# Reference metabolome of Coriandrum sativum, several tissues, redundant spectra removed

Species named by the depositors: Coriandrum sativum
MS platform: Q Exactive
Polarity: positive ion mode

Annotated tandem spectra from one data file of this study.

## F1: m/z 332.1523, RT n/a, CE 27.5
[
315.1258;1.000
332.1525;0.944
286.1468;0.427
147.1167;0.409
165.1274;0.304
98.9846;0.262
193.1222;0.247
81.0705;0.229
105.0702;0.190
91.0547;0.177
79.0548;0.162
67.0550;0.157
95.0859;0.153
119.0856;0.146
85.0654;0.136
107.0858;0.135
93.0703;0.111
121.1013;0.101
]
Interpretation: Fragments: 315.1258 C15H23O5S+, 286.1468 C14H24NO3S+, 165.1274 C11H17O+, 147.1167 C11H15+. C15H26NO5S+; most likely C15H25NO5S as [M+H]+. No structure assigned. Estimated probability 0.93.

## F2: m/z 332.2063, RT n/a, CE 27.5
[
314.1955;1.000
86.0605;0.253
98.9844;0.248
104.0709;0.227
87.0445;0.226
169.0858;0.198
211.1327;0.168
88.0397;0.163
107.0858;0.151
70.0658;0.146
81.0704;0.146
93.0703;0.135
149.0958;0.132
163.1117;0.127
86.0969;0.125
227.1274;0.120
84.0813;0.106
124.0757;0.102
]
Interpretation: Main product ions: 314.1955 C16H28NO5+, 86.0605 C4H8NO+. C16H30NO6+; most likely C16H29NO6 as [M+H]+. No structure assigned. Estimated probability 0.76.

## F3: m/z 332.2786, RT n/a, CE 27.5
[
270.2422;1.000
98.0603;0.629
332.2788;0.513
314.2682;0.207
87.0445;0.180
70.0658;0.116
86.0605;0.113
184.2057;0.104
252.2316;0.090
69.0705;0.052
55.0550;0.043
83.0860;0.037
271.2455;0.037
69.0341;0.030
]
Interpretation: Peaks explained: 314.2682 C18H36NO3+, 270.2422 C16H32NO2+, 98.0603 C5H8NO+. C18H38NO4+; most likely C18H37NO4 as [M+H]+. No structure assigned. Estimated probability 0.97.

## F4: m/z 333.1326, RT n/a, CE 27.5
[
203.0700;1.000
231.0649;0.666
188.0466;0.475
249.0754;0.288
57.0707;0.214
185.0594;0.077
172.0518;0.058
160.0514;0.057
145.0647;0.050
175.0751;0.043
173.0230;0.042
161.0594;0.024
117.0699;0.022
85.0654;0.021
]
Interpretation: Assigned ions: 249.0754 C13H13O5+, 231.0649 C13H11O4+, 203.0700 C12H11O3+, 57.0707 C4H9+. C18H21O6+; most likely C18H20O6 as [M+H]+. No structure assigned. Estimated probability 0.95.

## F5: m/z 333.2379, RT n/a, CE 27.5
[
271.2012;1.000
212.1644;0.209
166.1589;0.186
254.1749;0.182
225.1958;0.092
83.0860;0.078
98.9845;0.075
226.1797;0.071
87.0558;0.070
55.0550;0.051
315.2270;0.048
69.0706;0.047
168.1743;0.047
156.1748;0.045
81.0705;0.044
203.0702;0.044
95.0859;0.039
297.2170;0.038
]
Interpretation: Fragments: 271.2012 C14H27N2O3+, 212.1644 C12H22NO2+. Tentative composition C16H33N2O5+. Estimated probability 0.59.

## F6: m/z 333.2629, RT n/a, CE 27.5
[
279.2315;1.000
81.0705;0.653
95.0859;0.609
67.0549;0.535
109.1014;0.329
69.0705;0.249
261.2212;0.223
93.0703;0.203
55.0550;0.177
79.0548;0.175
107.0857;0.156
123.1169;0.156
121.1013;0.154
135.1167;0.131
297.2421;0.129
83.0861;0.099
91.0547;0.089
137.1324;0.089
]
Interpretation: Peaks explained: 279.2315 C18H31O2+, 95.0859 C7H11+, 81.0705 C6H9+, 67.0549 C5H7+. C18H37O5+; most likely C18H36O5 as [M+H]+. No structure assigned. Class: Fatty Acyls. Estimated probability 0.98.
Structure candidates for C18H36O5 [M+H]+, most likely first: CCCCCC(O)C(O)CC(O)CCCCCCCCC(=O)O (in silico): 0.05; 9,10,13-trihydroxystearic acid, CCCCCC(O)CCC(O)C(O)CCCCCCCC(=O)O: 0.04; 9,12,13-trihydroxyoctadecanoic acid, CCCCCC(O)C(O)CCC(O)CCCCCCCC(=O)O (in silico): 0.03; none of these: 0.88

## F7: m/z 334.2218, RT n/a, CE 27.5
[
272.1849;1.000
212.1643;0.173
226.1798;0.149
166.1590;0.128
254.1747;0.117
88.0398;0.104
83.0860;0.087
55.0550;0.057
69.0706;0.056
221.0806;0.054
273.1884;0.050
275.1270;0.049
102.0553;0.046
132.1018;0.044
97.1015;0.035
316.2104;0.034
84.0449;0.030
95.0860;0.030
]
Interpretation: Fragments: 272.1849 C14H26NO4+, 254.1747 C14H24NO3+, 226.1798 C13H24NO2+, 212.1643 C12H22NO2+, 166.1590 C11H20N+, 88.0398 C3H6NO2+. C16H32NO6+; most likely C16H31NO6 as [M+H]+. No structure assigned. Estimated probability 0.98.

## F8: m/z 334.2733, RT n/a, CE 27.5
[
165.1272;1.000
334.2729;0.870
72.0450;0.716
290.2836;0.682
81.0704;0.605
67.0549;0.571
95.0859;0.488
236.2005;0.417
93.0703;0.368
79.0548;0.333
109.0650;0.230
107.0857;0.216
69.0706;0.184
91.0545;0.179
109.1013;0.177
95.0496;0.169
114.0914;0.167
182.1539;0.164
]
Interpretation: Main product ions: 290.2836 C20H36N+, 165.1272 C11H17O+, 81.0704 C6H9+, 72.0450 C3H6NO+. Composition C21H36NO2+; not identified further. Estimated probability 0.97.

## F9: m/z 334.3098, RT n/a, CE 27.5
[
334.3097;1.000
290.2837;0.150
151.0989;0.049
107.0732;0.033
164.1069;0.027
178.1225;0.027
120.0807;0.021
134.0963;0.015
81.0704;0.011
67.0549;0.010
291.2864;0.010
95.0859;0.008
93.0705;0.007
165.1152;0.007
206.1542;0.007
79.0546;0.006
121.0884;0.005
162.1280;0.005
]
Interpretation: Assigned ions: 290.2837 C20H36N+, 178.1225 C11H16NO+, 164.1069 C10H14NO+. Composition C22H40NO+; not identified further. Estimated probability 0.95.

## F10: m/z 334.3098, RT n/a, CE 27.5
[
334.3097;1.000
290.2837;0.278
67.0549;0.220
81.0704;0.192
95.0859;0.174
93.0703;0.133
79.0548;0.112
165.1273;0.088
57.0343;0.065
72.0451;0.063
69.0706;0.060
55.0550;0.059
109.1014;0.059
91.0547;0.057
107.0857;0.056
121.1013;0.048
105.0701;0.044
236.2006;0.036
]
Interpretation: Fragment formulas: 290.2837 C20H36N+, 95.0859 C7H11+, 93.0703 C7H9+, 81.0704 C6H9+, 79.0548 C6H7+, 67.0549 C5H7+. Composition C22H40NO+; not identified further. Estimated probability 0.90.

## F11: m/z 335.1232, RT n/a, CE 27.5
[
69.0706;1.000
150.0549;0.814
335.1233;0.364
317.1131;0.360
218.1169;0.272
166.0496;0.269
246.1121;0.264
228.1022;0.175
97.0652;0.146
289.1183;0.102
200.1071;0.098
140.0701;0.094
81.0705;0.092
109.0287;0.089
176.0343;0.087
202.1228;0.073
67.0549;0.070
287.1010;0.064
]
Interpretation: Composition C16H19N2O6+; not identified further. Estimated probability 0.95.

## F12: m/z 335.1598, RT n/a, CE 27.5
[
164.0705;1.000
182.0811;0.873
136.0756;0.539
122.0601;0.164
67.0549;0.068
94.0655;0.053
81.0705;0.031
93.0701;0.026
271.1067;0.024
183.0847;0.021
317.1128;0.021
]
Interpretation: Assigned ions: 182.0811 C9H12NO3+, 164.0705 C9H10NO2+, 136.0756 C8H10NO+. Formula C17H22N2O5 ([M+H]+), rings plus double bonds: 8. No structure assigned.

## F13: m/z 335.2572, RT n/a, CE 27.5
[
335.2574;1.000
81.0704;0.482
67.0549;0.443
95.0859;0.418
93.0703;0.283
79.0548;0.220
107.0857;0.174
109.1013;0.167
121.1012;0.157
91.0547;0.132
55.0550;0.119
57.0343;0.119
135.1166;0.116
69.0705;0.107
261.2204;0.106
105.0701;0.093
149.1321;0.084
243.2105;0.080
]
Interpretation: Fragment formulas: 81.0704 C6H9+, 67.0549 C5H7+. Composition C21H35O3+; not identified further. Estimated probability 1.00.

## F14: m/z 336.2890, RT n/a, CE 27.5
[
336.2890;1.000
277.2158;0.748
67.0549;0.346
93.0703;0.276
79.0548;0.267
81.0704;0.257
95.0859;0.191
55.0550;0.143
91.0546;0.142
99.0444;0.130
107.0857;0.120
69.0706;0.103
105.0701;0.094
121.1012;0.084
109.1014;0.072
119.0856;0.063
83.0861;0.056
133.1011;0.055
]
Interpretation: Assigned ions: 277.2158 C18H29O2+, 93.0703 C7H9+, 79.0548 C6H7+, 67.0549 C5H7+. C21H38NO2+; most likely C21H38NO2 as [M]+. No structure assigned. Class: Organonitrogen compounds. Estimated probability 0.91.

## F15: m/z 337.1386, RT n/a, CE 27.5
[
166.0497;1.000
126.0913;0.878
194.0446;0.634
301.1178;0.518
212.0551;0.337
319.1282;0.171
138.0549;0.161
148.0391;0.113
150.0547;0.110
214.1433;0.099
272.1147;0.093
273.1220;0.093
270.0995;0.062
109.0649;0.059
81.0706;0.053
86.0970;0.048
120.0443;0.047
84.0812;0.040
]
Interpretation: Fragment formulas: 319.1282 C16H19N2O5+, 301.1178 C16H17N2O4+, 212.0551 C9H10NO5+, 194.0446 C9H8NO4+, 166.0497 C8H8NO3+, 126.0913 C7H12NO+. Composition C16H21N2O6+; not identified further. Estimated probability 0.93.

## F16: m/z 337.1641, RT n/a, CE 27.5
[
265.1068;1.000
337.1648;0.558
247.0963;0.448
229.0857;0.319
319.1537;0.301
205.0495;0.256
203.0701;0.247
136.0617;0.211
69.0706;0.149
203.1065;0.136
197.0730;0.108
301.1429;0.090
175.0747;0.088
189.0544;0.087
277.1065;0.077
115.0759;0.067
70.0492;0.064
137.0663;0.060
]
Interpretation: Peaks explained: 319.1537 C18H23O5+, 265.1068 C14H17O5+, 247.0963 C14H15O4+, 205.0495 C11H9O4+. C18H25O6+; most likely C18H24O6 as [M+H]+. No structure assigned. Estimated probability 0.84.

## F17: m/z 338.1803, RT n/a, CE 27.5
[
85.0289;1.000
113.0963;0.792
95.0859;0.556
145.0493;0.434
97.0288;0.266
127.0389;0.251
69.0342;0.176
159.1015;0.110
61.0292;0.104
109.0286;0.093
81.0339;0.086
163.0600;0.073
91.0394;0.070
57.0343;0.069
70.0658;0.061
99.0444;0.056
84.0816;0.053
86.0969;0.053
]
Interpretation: Peaks explained: 113.0963 C7H13O+, 95.0859 C7H11+, 85.0289 C4H5O2+. C14H28NO8+; most likely C14H24O8 as [M+NH4]+. No structure assigned. Estimated probability 0.98.

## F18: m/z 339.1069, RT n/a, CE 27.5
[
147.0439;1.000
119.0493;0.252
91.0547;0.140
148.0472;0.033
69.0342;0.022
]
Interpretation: Peaks explained: 147.0439 C9H7O2+, 119.0493 C8H7O+. Composition C16H19O8+; not identified further. Estimated probability 1.00.

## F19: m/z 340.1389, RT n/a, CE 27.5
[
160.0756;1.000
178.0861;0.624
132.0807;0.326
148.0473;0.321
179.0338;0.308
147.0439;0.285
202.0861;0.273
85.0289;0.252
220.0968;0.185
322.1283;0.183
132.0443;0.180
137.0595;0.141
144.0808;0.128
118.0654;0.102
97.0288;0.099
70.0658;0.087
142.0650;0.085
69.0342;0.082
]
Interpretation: Fragments: 178.0861 C10H12NO2+, 160.0756 C10H10NO+, 132.0807 C9H10N+. C16H22NO7+; most likely C16H21NO7 as [M+H]+. No structure assigned. Estimated probability 0.95.
Structure candidates for C16H21NO7 [M+H]+, most likely first: OCC1OC(N2c3ccccc3C3(O)CCOC23)C(O)C(O)C1O: 0.32; none of these: 0.68

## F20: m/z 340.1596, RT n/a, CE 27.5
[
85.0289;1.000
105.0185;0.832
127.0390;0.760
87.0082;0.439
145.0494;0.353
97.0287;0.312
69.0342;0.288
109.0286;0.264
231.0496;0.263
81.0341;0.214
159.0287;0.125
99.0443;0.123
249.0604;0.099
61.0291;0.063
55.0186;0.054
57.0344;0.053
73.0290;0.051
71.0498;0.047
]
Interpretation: Main product ions: 145.0494 C6H9O4+, 127.0390 C6H7O3+, 105.0185 C3H5O4+, 97.0287 C5H5O2+, 87.0082 C3H3O3+, 85.0289 C4H5O2+. C13H26NO9+; most likely C13H22O9 as [M+NH4]+. No structure assigned. Estimated probability 0.99.
Structure candidates for C13H22O9 [M+NH4]+, most likely first: CCCCOC1OC(COC(=O)CC(=O)O)C(O)C(O)C1O (in silico): 0.11; CC(C)COC1OC(COC(=O)CC(=O)O)C(O)C(O)C1O (in silico): 0.03; none of these: 0.86
